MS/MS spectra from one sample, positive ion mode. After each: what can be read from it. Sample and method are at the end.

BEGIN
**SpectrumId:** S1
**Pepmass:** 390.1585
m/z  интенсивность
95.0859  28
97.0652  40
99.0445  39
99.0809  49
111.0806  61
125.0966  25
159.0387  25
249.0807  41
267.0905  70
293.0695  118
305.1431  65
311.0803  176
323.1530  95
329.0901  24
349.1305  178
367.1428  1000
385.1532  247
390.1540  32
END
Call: Unknown. Eluted at 551 s.

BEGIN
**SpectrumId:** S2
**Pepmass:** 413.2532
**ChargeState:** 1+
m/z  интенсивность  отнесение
83.0498  83  C5H7O+
85.0290  1000  C4H5O2+
101.0601  35
123.0809  48
133.1013  47  C10H13+
137.0966  33
161.0962  73  C11H13O+
165.0544  27
175.1120  295  C12H15O+
179.1068  41  C11H15O2+
193.1227  44  C12H17O2+
203.1068  118  C13H15O2+
219.0864  189  C9H15O6+
221.1172  953  C13H17O3+
257.1361  85
277.1802  124  C17H25O3+
310.2722  24
395.2429  598  C22H35O6+ loss of H2O
END
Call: Tentative composition C22H37O7+. Estimated probability 0.80. Eluted at 520 s.

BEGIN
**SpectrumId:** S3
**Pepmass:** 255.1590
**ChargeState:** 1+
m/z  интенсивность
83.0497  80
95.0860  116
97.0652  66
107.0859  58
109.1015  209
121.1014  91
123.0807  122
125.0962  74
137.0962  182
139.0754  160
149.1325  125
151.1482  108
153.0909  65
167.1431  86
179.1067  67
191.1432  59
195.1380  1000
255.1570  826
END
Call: Unassigned. Eluted at 504 s.

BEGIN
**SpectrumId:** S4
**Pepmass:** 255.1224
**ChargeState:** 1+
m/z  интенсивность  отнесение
95.0860  44  C7H11+
107.0858  53  C8H11+
109.1015  89  C8H13+
111.0443  91  C6H7O2+
121.1014  87
123.0806  40
137.0961  51
153.0546  142  C8H9O3+
177.1638  41
181.0859  82  C10H13O3+ loss of C3H6O2
181.1220  62  C11H17O2+ loss of C2H2O3
191.1066  82  C12H15O2+ loss of CH2O2 + H2O
191.1794  71
199.0964  110  C10H15O4+ loss of C3H4O
209.1172  1000  C12H17O3+ loss of CH2O2
219.1743  59
237.1120  320  C13H17O4+ loss of H2O
237.1846  106
END
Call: Composition C13H19O5+; not identified further. Estimated probability 1.00. Eluted at 546 s.

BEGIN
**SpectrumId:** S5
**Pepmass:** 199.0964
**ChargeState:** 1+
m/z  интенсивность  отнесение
93.0703  63  C7H9+
95.0861  82  C7H11+
97.0289  99  C5H5O2+
97.0651  71  C6H9O+
107.0858  102  C8H11+ loss of C2H4O4
111.0807  78  C7H11O+ loss of C3H4O3
121.1015  136
123.0807  169
123.1171  68
125.0235  659  C6H5O3+ loss of C4H10O
125.0962  232  C8H13O+ loss of C2H2O3
135.0805  65  C9H11O+ loss of CH2O2 + H2O
139.0389  83  C7H7O3+ loss of C3H8O
139.0753  82  C8H11O2+ loss of C2H4O2
143.0337  109  C6H7O4+ loss of C4H8
153.0911  368  C9H13O2+ loss of CH2O2
181.0859  1000  C10H13O3+ loss of H2O
199.0964  245  C10H15O4+ precursor
END
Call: Composition C10H15O4+; not identified further. Estimated probability 1.00. Eluted at 532 s.

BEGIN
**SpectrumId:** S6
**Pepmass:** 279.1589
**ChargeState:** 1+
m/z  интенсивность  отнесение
95.0861  164  C7H11+
109.1016  228  C8H13+
121.1014  199
123.0806  421
125.0964  147  C8H13O+
149.0233  130  C8H5O3+
161.0962  285  C11H13O+
163.1117  507  C11H15O+
177.0911  432  C11H13O2+
179.1069  226  C11H15O2+
195.1014  129  C11H15O3+ loss of C5H8O
203.1428  176  C14H19O+ loss of C2H4O3
219.0571  222
221.1535  187  C14H21O2+ loss of C2H2O2
233.1535  215  C15H21O2+ loss of CH2O2
235.1692  406  C15H23O2+ loss of CO2
261.1485  967  C16H21O3+ loss of H2O
279.1591  1000  C16H23O4+ precursor
END
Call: Composition C16H23O4+; not identified further. Estimated probability 1.00. Eluted at 547 s.

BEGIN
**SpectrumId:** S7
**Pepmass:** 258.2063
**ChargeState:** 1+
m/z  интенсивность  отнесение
107.0858  230  C8H11+
109.1017  375  C8H13+
113.0601  165  C6H9O2+
121.1014  196
123.1171  392  C9H15+
147.1167  175  C11H15+
163.1484  351  C12H19+ loss of C2H9NO3
165.1275  272  C11H17O+ loss of C3H11NO2
177.1639  216  C13H21+ loss of CH7NO3
183.1381  168  C11H19O2+ loss of C3H9NO
185.0806  308
187.1485  206  C14H19+ loss of H9NO3
205.1585  439  C14H21O+ loss of 2 H2O + NH3
223.1693  1000  C14H23O2+ loss of H2O + NH3
240.1958  196  C14H26NO2+ loss of H2O
240.2686  157
241.1428  168
241.1797  331  C14H25O3+ loss of NH3
END
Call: Ion C14H28NO3+, likely [M+NH4]+ of C14H24O3; structure open. Estimated probability 0.98. Eluted at 507 s.

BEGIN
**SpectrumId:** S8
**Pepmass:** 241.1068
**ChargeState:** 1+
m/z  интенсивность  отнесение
95.0861  109  C7H11+
97.0652  115  C6H9O+
101.0237  170  C4H5O3+
107.0859  160  C8H11+
121.1014  473
123.0807  213
123.1170  120  C9H15+
139.0754  300  C8H11O2+
149.0961  139  C10H13O+ loss of C2H4O4
165.1275  114
167.0339  174  C8H7O4+ loss of C4H10O
177.0910  254  C11H13O2+ loss of CH2O2 + H2O
181.1223  562
185.0809  446  C9H13O4+ loss of C3H4O
195.1016  228  C11H15O3+ loss of CH2O2
205.0858  151  C12H13O3+ loss of 2 H2O
223.0965  1000  C12H15O4+ loss of H2O
241.1069  503  C12H17O5+ precursor
END
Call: Composition C12H17O5+; not identified further. Estimated probability 0.99. Eluted at 522 s.

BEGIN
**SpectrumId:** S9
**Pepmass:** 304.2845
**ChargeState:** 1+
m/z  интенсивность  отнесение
85.1018  68  C6H13+
86.0606  20  C4H8NO+
88.0763  102  C4H10NO+
95.0860  9
97.0651  11  C6H9O+
99.0444  9
109.1015  15  C8H13+
111.0807  11  C7H11O+
118.0865  46  C5H12NO2+
122.0814  234  C4H12NO3+
139.0752  10
157.0864  8
167.1073  18
256.2634  99  C16H34NO+ loss of CH4O2
256.2888  7
263.1639  46
286.2731  10
304.2846  1000  C17H38NO3+ precursor
END
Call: Composition C17H38NO3+; not identified further. Class: Organonitrogen compounds. Estimated probability 0.99. Eluted at 545 s.

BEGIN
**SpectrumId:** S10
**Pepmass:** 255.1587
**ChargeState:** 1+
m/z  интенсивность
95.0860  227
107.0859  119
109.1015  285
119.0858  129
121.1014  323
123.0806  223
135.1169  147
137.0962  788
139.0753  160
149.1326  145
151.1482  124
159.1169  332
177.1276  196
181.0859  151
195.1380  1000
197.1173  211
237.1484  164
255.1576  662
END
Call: No confident match or formula. Eluted at 511 s.

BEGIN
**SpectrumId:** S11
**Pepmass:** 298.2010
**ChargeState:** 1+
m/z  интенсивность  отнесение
102.0919  73
109.1016  65  C8H13+
119.0858  114  C9H11+
123.0443  164  C7H7O2+
123.0806  85
133.1015  83  C10H13+
137.0961  379
151.1117  132  C10H15O+
161.0960  72  C11H13O+
179.1066  1000  C11H15O2+
207.1015  120
225.1119  65  C12H17O4+ loss of C4H11N
235.1692  894  C15H23O2+ loss of CH5NO2
240.1674  55
257.1119  55
263.1642  418  C16H23O3+ loss of H2O + NH3
280.1626  85
281.1744  189
END
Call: Composition C16H28NO4+; not identified further. Estimated probability 1.00. Eluted at 552 s.

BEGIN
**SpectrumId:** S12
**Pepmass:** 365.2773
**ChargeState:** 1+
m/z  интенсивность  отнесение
95.0861  27  C7H11+
109.0651  14
109.1013  17
123.0416  20
123.0808  31
126.0527  424  C4H9NNaO2+
240.2321  309  C15H30NO+
253.1114  19
262.2141  458  C15H29NNaO+
265.1092  24
283.1212  118
301.1321  287
305.1355  19
305.1734  21
307.2719  628  C17H36N2NaO+ loss of C2H2O2
309.0948  15
319.1428  364
365.2765  1000  C19H38N2NaO3+ precursor
END
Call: Lauramidopropyl betaine, CCCCCCCCCCCC(=O)NCCC[N+](C)(C)CC(=O)[O-] or a close isomer (C19H38N2O3, [M+Na]+). Estimated probability 0.96. Eluted at 510 s.
Candidates for C19H38N2O3 [M+Na]+, with the chance of each: Lauramidopropyl betaine, CCCCCCCCCCCC(=O)NCCC[N+](C)(C)CC(=O)[O-]: 0.96; not listed: 0.04

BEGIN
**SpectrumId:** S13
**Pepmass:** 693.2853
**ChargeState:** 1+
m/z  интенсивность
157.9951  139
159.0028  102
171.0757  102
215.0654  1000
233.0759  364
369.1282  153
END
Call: Unknown. Eluted at 523 s.

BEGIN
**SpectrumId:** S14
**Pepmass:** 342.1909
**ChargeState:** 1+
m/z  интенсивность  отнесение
101.0237  75  C4H5O3+
107.0858  53  C8H11+
111.0807  23
123.0806  103
125.0962  35
149.0598  28
149.0961  87  C10H13O+
153.0910  43  C9H13O2+
159.0804  52  C11H11O+
167.0339  96  C8H7O4+
171.1015  374  C9H15O3+
177.0910  195  C11H13O2+
179.1066  43  C11H15O2+
181.0858  24
195.1016  55  C11H15O3+
205.0859  166
223.0964  1000  C12H15O4+
241.1069  174  C12H17O5+
END
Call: Ion C17H28NO6+, likely [M+NH4]+ of C17H24O6; structure open. Estimated probability 0.90. Eluted at 525 s.

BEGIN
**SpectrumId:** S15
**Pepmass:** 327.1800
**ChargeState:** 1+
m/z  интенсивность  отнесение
95.0861  40  C7H11+
97.0653  33
107.0859  32
109.1015  39
111.0443  36
111.0808  39
121.1014  51
123.0807  73
153.0910  44  C9H13O2+
165.0911  34
179.1065  41  C11H15O2+
193.0861  87  C11H13O3+
197.1538  44  C12H21O2+
207.1017  1000  C12H15O3+
235.0965  522
253.1070  429  C13H17O5+ loss of C4H10O
273.1847  39
291.1949  64
END
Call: Ion C17H27O6+, likely [M+H]+ of C17H26O6; structure open. Estimated probability 0.86. Eluted at 536 s.

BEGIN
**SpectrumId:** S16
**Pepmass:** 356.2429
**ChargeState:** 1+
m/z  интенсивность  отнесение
86.0970  1000
95.0862  109  C7H11+
97.0654  136  C6H9O+
109.0651  121  C7H9O+
109.1015  120  C8H13+
111.0808  118  C7H11O+
123.0804  323
139.0755  132  C8H11O2+
153.0915  122  C9H13O2+
169.0862  235  C9H13O3+
195.1383  524  C12H19O2+
209.1182  114  C12H17O3+
237.1126  132
293.1752  233  C17H25O4+ loss of C2H9NO
311.1856  192  C17H27O5+ loss of C2H7N
315.1556  222
321.1337  137
356.2481  234  C19H34NO5+ precursor
END
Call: Composition C19H34NO5+; not identified further. Estimated probability 0.98. Eluted at 517 s.

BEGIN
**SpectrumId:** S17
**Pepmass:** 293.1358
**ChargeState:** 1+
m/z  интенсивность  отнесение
83.0860  65  C6H11+
123.0807  219
137.0960  84
165.0910  109  C10H13O2+
177.0912  97  C11H13O2+
189.0914  68  C12H13O2+
191.1065  136  C12H15O2+
193.0836  208  C9H14NaO3+
207.1019  67  C12H15O3+ loss of C2H7NaO2
217.1223  64  C14H17O2+ loss of H5NaO3
219.0631  281  C10H12NaO4+ loss of C4H10O
219.1013  299  C13H15O3+ loss of CH7NaO2
235.1312  74  C12H20NaO3+ loss of C2H2O2
237.0734  1000  C10H14NaO5+ loss of C4H8
237.1093  136
247.1694  236
275.1640  190
293.1370  224  C14H22NaO5+ precursor
END
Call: Composition C14H22NaO5+; not identified further. This ion alone may not settle the call. Estimated probability 0.93. Eluted at 509 s.

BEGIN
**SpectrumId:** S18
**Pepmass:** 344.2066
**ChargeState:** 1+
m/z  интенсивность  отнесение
95.0860  267  C7H11+
97.0653  476  C6H9O+
109.1015  220  C8H13+
123.0806  521
137.0962  225
153.0910  1000  C9H13O2+
165.0911  305  C10H13O2+
169.0496  203  C8H9O4+
207.1019  237
209.1532  205
223.0969  214
240.2326  224
241.2354  946
253.1075  395
281.1745  206
291.1594  275  C17H23O4+ loss of 2 H2O + NH3
303.1566  210
309.1699  803  C17H25O5+ loss of H2O + NH3
END
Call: Composition C17H30NO6+; not identified further. Estimated probability 1.00. Eluted at 518 s.

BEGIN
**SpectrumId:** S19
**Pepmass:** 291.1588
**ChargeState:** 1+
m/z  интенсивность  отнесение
83.0497  38
97.0651  10
121.1011  10
123.0810  16
199.1487  16
209.1327  37
212.1200  18
227.1430  149  C16H19O+ loss of CH2O2 + H2O
229.1582  12
231.1378  12
235.0969  10
245.1535  1000  C16H21O2+ loss of CH2O2
273.1486  175  C17H21O3+ loss of H2O
291.1570  163  C17H23O4+ precursor
END
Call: Composition C17H23O4+; not identified further. Estimated probability 0.99. Eluted at 516 s.

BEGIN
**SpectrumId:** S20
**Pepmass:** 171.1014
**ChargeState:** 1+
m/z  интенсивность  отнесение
79.0548  111  C6H7+ loss of C3H8O3
81.0705  81  C6H9+ loss of C3H6O3
83.0498  123  C5H7O+ loss of C4H8O2
83.0861  349  C6H11+ loss of C3H4O3
85.0290  85  C4H5O2+ loss of C5H10O
87.0446  238  C4H7O2+ loss of C5H8O
88.9531  195
89.0714  78
91.0549  61  C7H7+ loss of C2H8O3
93.0704  203  C7H9+ loss of C2H6O3
107.0859  1000  C8H11+ loss of CH2O2 + H2O
109.0651  80  C7H9O+ loss of C2H6O2
109.1015  101  C8H13+ loss of CH2O3
111.0808  479  C7H11O+ loss of C2H4O2
115.0393  59  C5H7O3+ loss of C4H8
125.0963  653  C8H13O+ loss of CH2O2
153.0910  100  C9H13O2+ loss of H2O
171.1017  580  C9H15O3+ precursor
END
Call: Composition C9H15O3+; not identified further. Estimated probability 1.00. Co-elutes with S14, which gives this ion as a fragment: possibly formed in the source. Eluted at 522 s.

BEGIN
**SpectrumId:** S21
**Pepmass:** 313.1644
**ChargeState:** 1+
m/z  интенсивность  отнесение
95.0861  142  C7H11+
97.0653  809  C6H9O+
121.1014  297
123.0807  335
125.0235  295  C6H5O3+
137.0962  345
165.0909  160  C10H13O2+
169.0861  234  C9H13O3+
177.1274  235  C12H17O+
181.0859  286  C10H13O3+
193.0860  214  C11H13O3+
195.1379  179  C12H19O2+
197.1174  192  C11H17O3+
209.0809  202  C11H13O4+
211.0964  462  C11H15O4+
249.1486  301  C15H21O3+ loss of CH2O2 + H2O
277.1437  413  C16H21O4+ loss of 2 H2O
295.1541  1000  C16H23O5+ loss of H2O
END
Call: Ion C16H25O6+, likely [M+H]+ of C16H24O6; structure open. Estimated probability 0.82. Eluted at 509 s.

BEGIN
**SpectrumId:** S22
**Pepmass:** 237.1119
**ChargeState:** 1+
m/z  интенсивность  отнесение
83.0497  56  C5H7O+
97.0653  35
107.0858  32
111.0444  216  C6H7O2+
121.1014  47
123.0806  39
125.0599  65  C7H9O2+
135.0441  32
137.0961  46
153.0546  211  C8H9O3+ loss of C5H8O
159.1169  43  C12H15+ loss of CH2O4
163.1116  59  C11H15O+ loss of C2H2O3
181.0495  62  C9H9O4+ loss of C4H8
181.1223  115  C11H17O2+ loss of C2O2
191.1066  183  C12H15O2+ loss of CH2O2
209.1172  1000  C12H17O3+ loss of CO
219.1018  37
237.1120  142  C13H17O4+ precursor
END
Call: Composition C13H17O4+; not identified further. Estimated probability 0.99. Eluted at 547 s.

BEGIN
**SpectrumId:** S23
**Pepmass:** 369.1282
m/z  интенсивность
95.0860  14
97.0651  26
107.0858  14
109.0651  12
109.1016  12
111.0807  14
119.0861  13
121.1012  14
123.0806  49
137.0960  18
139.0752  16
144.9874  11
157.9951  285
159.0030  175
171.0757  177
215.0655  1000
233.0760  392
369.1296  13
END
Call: Not annotated. Eluted at 524 s.

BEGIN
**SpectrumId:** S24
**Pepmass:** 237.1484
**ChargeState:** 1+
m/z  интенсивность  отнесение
95.0860  111  C7H11+
107.0858  117  C8H11+
109.1015  114  C8H13+
119.0858  115  C9H11+
121.1015  168
123.0807  234
137.0961  249
159.1169  259  C12H15+ loss of C2H6O3
163.1481  126  C12H19+ loss of C2H2O3
167.1430  104
177.0910  291  C11H13O2+ loss of C3H8O
177.1273  112  C12H17O+ loss of C2H4O2
179.1066  203  C11H15O2+ loss of C3H6O
191.1067  179  C12H15O2+ loss of C2H6O
191.1429  206  C13H19O+ loss of CH2O2
219.1021  171
219.1376  228
237.1483  1000  C14H21O3+ precursor
END
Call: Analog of Eremofortin B (C=C(C)C1CC2(C)C(=CC1=O)C1OC1C(O)C2C); mass difference -12.0000, -C. So [M+H]+ of C14H20O3. The link is tentative. Eluted at 532 s.

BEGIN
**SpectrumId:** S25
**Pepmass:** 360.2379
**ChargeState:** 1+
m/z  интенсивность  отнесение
81.0705  14
93.0704  14
95.0861  621  C7H11+
97.0653  1000  C6H9O+
99.0443  25
99.0809  126  C6H11O+
101.0601  36
107.0862  17
109.1015  436  C8H13+
111.0807  23
121.1012  21
123.0805  20
135.0804  20
137.0962  90
141.0911  15
155.1067  771  C9H15O2+
195.1022  17
319.1513  31
END
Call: Composition C18H34NO6+; not identified further. Estimated probability 0.99. Eluted at 545 s.

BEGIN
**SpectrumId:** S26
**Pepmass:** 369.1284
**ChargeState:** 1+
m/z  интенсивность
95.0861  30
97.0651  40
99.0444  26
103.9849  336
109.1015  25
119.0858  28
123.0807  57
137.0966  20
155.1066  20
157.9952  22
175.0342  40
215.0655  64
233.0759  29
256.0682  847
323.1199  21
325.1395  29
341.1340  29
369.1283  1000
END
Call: Unknown. Eluted at 542 s.

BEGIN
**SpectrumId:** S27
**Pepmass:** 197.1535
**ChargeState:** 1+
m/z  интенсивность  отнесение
81.0705  130  C6H9+
83.0861  628  C6H11+
95.0860  702  C7H11+
105.0703  57  C8H9+ loss of C4H12O2
107.0859  96  C8H11+ loss of C4H10O2
109.0652  155  C7H9O+ loss of C5H12O
109.1015  340  C8H13+ loss of C4H8O2
111.0807  91  C7H11O+ loss of C5H10O
113.0964  88  C7H13O+ loss of C5H8O
123.0807  224
123.1169  54  C9H15+ loss of C3H6O2
137.0962  174
139.0754  116  C8H11O2+ loss of C4H10
151.0755  61
151.1481  1000  C11H19+ loss of CH2O2
155.0703  165
169.1587  310  C11H21O+ loss of CO
197.1536  234  C12H21O2+ precursor
END
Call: Composition C12H21O2+; not identified further. Estimated probability 0.99. Eluted at 506 s.

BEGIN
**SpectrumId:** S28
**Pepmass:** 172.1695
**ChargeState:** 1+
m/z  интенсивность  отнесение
81.0705  7
83.0860  6
85.1019  11  C6H13+ loss of C4H9NO
86.0606  6
88.0763  197  C4H10NO+ loss of C6H12
95.0859  9  C7H11+ loss of C3H11NO
97.0653  7
100.0761  8  C5H10NO+ loss of C5H12
102.0918  109  C5H12NO+ loss of C5H10
107.9510  6
109.1017  15  C8H13+ loss of C2H9NO
112.0842  6
116.1072  29  C6H14NO+ loss of C4H8
125.9611  7
130.1227  6
130.9663  15
148.9769  18
172.1697  1000  C10H22NO+ precursor
END
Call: Ion C10H22NO+, likely [M+H]+ of C10H21NO; structure open. Estimated probability 0.98. Eluted at 538 s.
Candidates for C10H21NO [M+H]+, with the chance of each: Decanamide, CCCCCCCCCC(N)=O: 0.12; N,N-Dimethyloctanamide, CCCCCCCC(=O)N(C)C: 0.07; not listed: 0.81

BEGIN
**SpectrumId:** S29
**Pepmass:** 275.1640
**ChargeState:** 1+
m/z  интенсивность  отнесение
88.0762  84
119.0858  77  C9H11+
121.1014  80
123.0808  92
149.0962  369  C10H13O+
159.1170  126  C12H15+
175.1118  101  C12H15O+
187.1115  98  C13H15O+ loss of C4H8O2
187.1479  78  C14H19+ loss of C3H4O3
201.1642  217  C15H21+ loss of C2H2O3
215.1434  172  C15H19O+ loss of C2H4O2
217.1224  186  C14H17O2+ loss of C3H6O
219.1023  111  C13H15O3+ loss of C4H8
229.1587  485  C16H21O+ loss of CH2O2
233.1174  106  C14H17O3+ loss of C3H6
257.1534  281
257.2665  161
275.1633  1000  C17H23O3+ precursor
END
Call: Composition C17H23O3+; not identified further. Estimated probability 1.00. Eluted at 535 s.

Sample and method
MS platform: Q Exactive
Run type: blank
Method: positive mode
Dataset: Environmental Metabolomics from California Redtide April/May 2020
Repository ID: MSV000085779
